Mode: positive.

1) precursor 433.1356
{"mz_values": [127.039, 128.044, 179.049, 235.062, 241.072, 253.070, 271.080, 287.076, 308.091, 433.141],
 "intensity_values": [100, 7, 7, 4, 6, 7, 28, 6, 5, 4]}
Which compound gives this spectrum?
Composition C18H25O12+; not identified further. Confidence 0.95. Elutes at 2.8 min.
Peaks:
287.076 = C12H15O8+
271.080 = C12H15O7+
253.070 = C12H13O6+
241.072 = C11H13O6+
235.062 = C12H11O5+
179.049 = C13H7O+
127.039 = C6H7O3+

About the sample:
Species: Mus musculus
Instrument: Bruker impact HD (Q-TOF)
Study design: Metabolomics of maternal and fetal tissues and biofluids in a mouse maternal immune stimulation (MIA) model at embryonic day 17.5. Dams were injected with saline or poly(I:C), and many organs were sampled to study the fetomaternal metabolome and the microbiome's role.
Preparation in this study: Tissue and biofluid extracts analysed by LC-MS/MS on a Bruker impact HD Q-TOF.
Time: embryonic day 17.5
Treatment: poly(I:C) (maternal immune stimulation)
Material: maternal liver
Data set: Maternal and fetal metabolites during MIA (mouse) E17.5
